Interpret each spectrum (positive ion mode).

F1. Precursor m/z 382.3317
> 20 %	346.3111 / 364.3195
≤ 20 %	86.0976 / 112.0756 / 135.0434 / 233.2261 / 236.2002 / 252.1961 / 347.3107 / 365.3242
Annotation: Composition C23H44NO3+; not identified further. RT = 7.2 min.
Peaks: 112.0756 C6H10NO+ | 135.0434 C8H7O2+ | 233.2261 C17H29+ (loss of C6H15NO3) | 236.2002 C15H26NO+ (loss of C8H18O2) | 252.1961 C15H26NO2+ (loss of C8H18O) | 346.3111 C23H40NO+ (loss of 2 H2O) | 364.3195 C23H42NO2+ (loss of H2O)

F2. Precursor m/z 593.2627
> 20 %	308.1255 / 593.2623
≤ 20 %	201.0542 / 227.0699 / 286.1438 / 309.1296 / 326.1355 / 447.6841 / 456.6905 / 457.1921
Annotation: Composition C34H38N2NaO6+; not identified further. RT = 7.2 min.
Peaks: 201.0542 C12H9O3+ | 227.0699 C14H11O3+ | 286.1438 C17H20NO3+ | 308.1255 C17H19NNaO3+ | 326.1355 C17H21NNaO4+ | 457.1921 C31H25N2O2+ (loss of C3H13NaO4) | 593.2623 C34H38N2NaO6+ precursor

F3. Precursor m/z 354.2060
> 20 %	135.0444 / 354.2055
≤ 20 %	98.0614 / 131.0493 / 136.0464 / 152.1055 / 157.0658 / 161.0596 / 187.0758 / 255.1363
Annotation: Composition C22H28NO3+; not identified further. Class: Benzodioxoles. RT = 7.3 min.
Peaks: 131.0493 C9H7O+ | 135.0444 C8H7O2+ | 161.0596 C10H9O2+ (loss of C12H19NO) | 187.0758 C12H11O2+ (loss of C10H17NO) | 354.2055 C22H28NO3+ precursor

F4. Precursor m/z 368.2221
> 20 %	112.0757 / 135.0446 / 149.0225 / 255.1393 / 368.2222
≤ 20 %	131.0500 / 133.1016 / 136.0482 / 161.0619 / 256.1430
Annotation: Composition C23H30NO3+; not identified further. Class: Benzodioxoles. RT = 7.3 min.
Peaks: 112.0757 C6H10NO+ | 131.0500 C9H7O+ | 133.1016 C10H13+ | 135.0446 C8H7O2+ | 149.0225 C8H5O3+ | 368.2222 C23H30NO3+ precursor

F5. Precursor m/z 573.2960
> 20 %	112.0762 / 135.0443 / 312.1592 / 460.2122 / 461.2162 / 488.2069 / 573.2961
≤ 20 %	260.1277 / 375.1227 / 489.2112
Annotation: Ion C34H41N2O6+, likely [M+H]+ of C34H40N2O6; structure open. Class: Benzodioxoles. RT = 7.3 min.
Ranked candidates for C34H40N2O6 [M+H]+: 0.27 O=C(C1C=CC(c2ccc3c(c2)OCO3)C(C(=O)N2CCCCC2)C1CCc1ccc2c(c1)OCO2)N1CCCCC1 | 0.06 O=C(C=CC1C(CCc2ccc3c(c2)OCO3)C(C(=O)N2CCCCC2)C1c1ccc2c(c1)OCO2)N1CCCCC1 | 0.05 O=C(C1C=CC(c2ccc3c(c2)OCO3)C(CCc2ccc3c(c2)OCO3)C1C(=O)N1CCCCC1)N1CCCCC1 (in silico) | 0.62 other
Peaks: 112.0762 C6H10NO+ | 135.0443 C8H7O2+ | 260.1277 C15H18NO3+ | 312.1592 C19H22NO3+ | 375.1227 C23H19O5+ (loss of C11H22N2O) | 460.2122 C28H30NO5+ (loss of C6H11NO) | 488.2069 C29H30NO6+ (loss of C5H11N) | 573.2961 C34H41N2O6+ precursor

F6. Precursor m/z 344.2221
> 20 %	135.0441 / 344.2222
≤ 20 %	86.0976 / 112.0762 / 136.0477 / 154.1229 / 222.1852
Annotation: Neutral formula C21H29NO3 ([M+H]+); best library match Piperolein B, SMILES O=C(CCCCCCC=Cc1ccc2c(c1)OCO2)N1CCCCC1. RT = 7.4 min.
Peaks: 112.0762 C6H10NO+ (*C(=O)N1CCCCC1) | 135.0441 C8H7O2+ | 154.1229 C9H16NO+ (*CCCC(=O)N1CCCCC1) | 222.1852 C14H24NO+ (*C=CCCCCCCC(=O)N1CCCCC1) | 344.2222 C21H30NO3+ precursor

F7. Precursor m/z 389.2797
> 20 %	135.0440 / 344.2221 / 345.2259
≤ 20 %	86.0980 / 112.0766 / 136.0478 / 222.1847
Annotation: Ion C23H37N2O3+, likely [M+NH4]+ of C23H33NO3; structure open. RT = 7.4 min.
Ranked candidates for C23H33NO3 [M+NH4]+: 0.21 11-(1,3-benzodioxol-5-yl)-1-piperidin-1-ylundec-10-en-1-one, O=C(CCCCCCCCC=Cc1ccc2c(c1)OCO2)N1CCCCC1 (in silico) | 0.79 other
Peaks: 112.0766 C6H10NO+ | 135.0440 C8H7O2+ | 222.1847 C14H24NO+ (loss of C9H13NO2) | 344.2221 C21H30NO3+ (loss of C2H7N)

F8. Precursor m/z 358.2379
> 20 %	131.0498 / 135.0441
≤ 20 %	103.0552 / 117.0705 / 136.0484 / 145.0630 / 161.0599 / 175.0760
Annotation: Composition C22H32NO3+; not identified further. Class: Benzodioxoles. RT = 7.5 min.
Peaks: 131.0498 C9H7O+ | 135.0441 C8H7O2+ | 161.0599 C10H9O2+ (loss of C12H23NO) | 175.0760 C11H11O2+ (loss of C11H21NO)

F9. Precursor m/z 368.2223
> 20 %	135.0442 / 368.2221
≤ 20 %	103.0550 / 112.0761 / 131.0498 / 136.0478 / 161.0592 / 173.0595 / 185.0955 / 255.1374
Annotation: Level 3: related to the [M+H]+ ion of Pipernonaline, O=C(C=CCCCCC=Cc1ccc2c(c1)OCO2)N1CCCCC1, with +C2H2 (+26.0157 Da). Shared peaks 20, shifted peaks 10. Likely C23H29NO3, observed as [M+H]+. The formula is firmer than the structure. RT = 7.7 min.
Peaks: 103.0550 C8H7+ | 112.0761 C6H10NO+ | 131.0498 C9H7O+ | 135.0442 C8H7O2+ | 161.0592 C10H9O2+ | 173.0595 C11H9O2+ (loss of C12H21NO) | 255.1374 C17H19O2+ (loss of C6H11NO) | 368.2221 C23H30NO3+ precursor

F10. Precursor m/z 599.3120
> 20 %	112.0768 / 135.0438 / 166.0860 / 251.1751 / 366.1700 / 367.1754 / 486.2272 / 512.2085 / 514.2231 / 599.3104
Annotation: Ion C36H43N2O6+, likely [M+H]+ of C36H42N2O6; structure open. Class: Benzodioxoles. RT = 7.7 min.
Ranked candidates for C36H42N2O6 [M+H]+: 0.11 O=C(C1C(C=Cc2ccc3c(c2)OCO3)C(CCC=Cc2ccc3c(c2)OCO3)C1C(=O)N1CCCCC1)N1CCCCC1 (in silico) | 0.04 O=C(C1C=CC(c2ccc3c(c2)OCO3)C(CCC=Cc2ccc3c(c2)OCO3)C1C(=O)N1CCCCC1)N1CCCCC1 (in silico) | 0.85 other
Peaks: 135.0438 C8H7O2+ | 166.0860 C9H12NO2+ | 251.1751 C14H23N2O2+ | 366.1700 C22H24NO4+ | 486.2272 C30H32NO5+ (loss of C6H11NO) | 512.2085 C31H30NO6+ (loss of C5H13N) | 514.2231 C31H32NO6+ (loss of C5H11N) | 599.3104 C36H43N2O6+ precursor

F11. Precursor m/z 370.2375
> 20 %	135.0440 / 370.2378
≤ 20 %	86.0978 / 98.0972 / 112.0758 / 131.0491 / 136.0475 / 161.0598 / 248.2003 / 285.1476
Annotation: Composition C23H32NO3+; not identified further. Class: Benzodioxoles. RT = 7.8 min.
Peaks: 98.0972 C6H12N+ | 112.0758 C6H10NO+ | 131.0491 C9H7O+ | 135.0440 C8H7O2+ | 161.0598 C10H9O2+ | 248.2003 C16H26NO+ (loss of C7H6O2) | 285.1476 C18H21O3+ (loss of C5H11N) | 370.2378 C23H32NO3+ precursor

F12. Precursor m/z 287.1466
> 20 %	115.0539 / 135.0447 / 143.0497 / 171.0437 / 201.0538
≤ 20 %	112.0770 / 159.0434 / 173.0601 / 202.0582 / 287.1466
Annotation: Unknown. RT = 7.9 min

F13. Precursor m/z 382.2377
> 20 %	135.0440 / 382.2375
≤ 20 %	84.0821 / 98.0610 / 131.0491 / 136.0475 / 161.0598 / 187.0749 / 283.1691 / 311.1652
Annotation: Composition C24H32NO3+; not identified further. Class: Benzodioxoles. RT = 7.9 min.
Peaks: 131.0491 C9H7O+ | 135.0440 C8H7O2+ | 161.0598 C10H9O2+ | 187.0749 C12H11O2+ (loss of C12H21NO) | 283.1691 C19H23O2+ (loss of C5H9NO) | 382.2375 C24H32NO3+ precursor

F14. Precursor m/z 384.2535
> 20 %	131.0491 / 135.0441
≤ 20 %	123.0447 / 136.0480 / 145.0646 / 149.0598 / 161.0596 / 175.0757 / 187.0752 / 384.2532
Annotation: Neutral formula C24H33NO3 ([M+H]+); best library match guineensine, SMILES C1Oc2ccc(C=CCCCCCCC=CC=CC(=O)NCC(C)C)cc2O1. Chain, branch and double-bond positions are not determined. RT = 8.0 min.
Peaks: 123.0447 C7H7O2+ | 131.0491 C9H7O+ | 135.0441 C8H7O2+ | 145.0646 C10H9O+ | 149.0598 C9H9O2+ | 161.0596 C10H9O2+ | 175.0757 C11H11O2+ | 187.0752 C12H11O2+ (loss of C12H23NO) | 384.2532 C24H34NO3+ precursor

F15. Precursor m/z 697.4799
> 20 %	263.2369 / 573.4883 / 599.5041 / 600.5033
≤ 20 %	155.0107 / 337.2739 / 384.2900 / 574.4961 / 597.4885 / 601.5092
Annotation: Ion C39H70O8P+, likely [M+H]+ of C39H69O8P; structure open. Class: Glycerophospholipids. RT = 8.1 min.
Peaks: 155.0107 C3H8O5P+ | 263.2369 C18H31O+ | 337.2739 C21H37O3+ | 573.4883 C37H65O4+ (loss of C2H5O4P) | 574.4961 C37H66O4+• | 597.4885 C39H65O4+ (loss of H5O4P) | 599.5041 C39H67O4+ (loss of H3PO4)

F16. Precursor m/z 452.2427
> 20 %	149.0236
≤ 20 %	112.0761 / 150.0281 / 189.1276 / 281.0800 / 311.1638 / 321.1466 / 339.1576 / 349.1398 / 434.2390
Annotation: Composition C27H34NO5+; not identified further. RT = 8.2 min.
Peaks: 112.0761 C6H10NO+ | 149.0236 C8H5O3+ | 189.1276 C13H17O+ | 281.0800 C17H13O4+ (loss of C10H21NO) | 311.1638 C20H23O3+ (loss of C7H11NO2) | 339.1576 C21H23O4+ (loss of C6H11NO)

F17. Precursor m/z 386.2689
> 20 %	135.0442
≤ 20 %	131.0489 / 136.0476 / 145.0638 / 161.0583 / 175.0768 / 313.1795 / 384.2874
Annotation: Composition C24H36NO3+; not identified further. Class: Benzodioxoles. RT = 8.2 min.
Peaks: 131.0489 C9H7O+ | 135.0442 C8H7O2+ | 313.1795 C20H25O3+ (loss of C4H11N)

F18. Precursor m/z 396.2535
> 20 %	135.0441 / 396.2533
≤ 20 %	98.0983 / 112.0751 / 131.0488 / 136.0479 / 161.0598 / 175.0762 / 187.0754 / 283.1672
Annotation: Putatively Piperchabamide c (C25H33NO3, [M+H]+): O=C(C=CC=CCCCCCCC=Cc1ccc2c(c1)OCO2)N1CCCCC1 Chain, branch and double-bond positions are not determined. RT = 8.3 min.
Peaks: 112.0751 C6H10NO+ | 131.0488 C9H7O+ | 135.0441 C8H7O2+ | 161.0598 C10H9O2+ | 175.0762 C11H11O2+ | 187.0754 C12H11O2+ | 396.2533 C25H34NO3+ precursor

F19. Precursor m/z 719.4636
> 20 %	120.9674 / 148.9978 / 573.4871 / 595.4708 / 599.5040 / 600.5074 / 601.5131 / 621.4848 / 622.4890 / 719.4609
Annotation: Ion C39H69NaO8P+, likely [M+Na]+ of C39H69O8P; structure open. Class: Glycerophospholipids. RT = 8.5 min.
Peaks: 148.9978 C2H7NaO4P+ | 595.4708 C37H64NaO4+ (loss of C2H5O4P) | 621.4848 C39H66NaO4+ (loss of H3PO4) | 719.4609 C39H69NaO8P+ precursor

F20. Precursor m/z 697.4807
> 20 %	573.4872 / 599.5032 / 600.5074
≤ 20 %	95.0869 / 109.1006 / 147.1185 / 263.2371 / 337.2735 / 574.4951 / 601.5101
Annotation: Ion C39H70O8P+, likely [M+H]+ of C39H69O8P; structure open. RT = 8.6 min.
Peaks: 109.1006 C8H13+ | 263.2371 C18H31O+ | 337.2735 C21H37O3+ | 573.4872 C37H65O4+ (loss of C2H5O4P) | 574.4951 C37H66O4+• | 599.5032 C39H67O4+ (loss of H3PO4)

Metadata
Source given for the study: food metagenome
Acquired on: maXis
Study design: Global FoodOmics survey of fruit and vegetable metabolomes from many different foods, extracted with ethanol and profiled by untargeted LC-MS/MS. Each food item is a separate sample, with blanks and a standard mix as controls.
Method: dilution 5x
Extract: ethanol
Project: GFOP - Food - Plate16 fruit/veg
Repository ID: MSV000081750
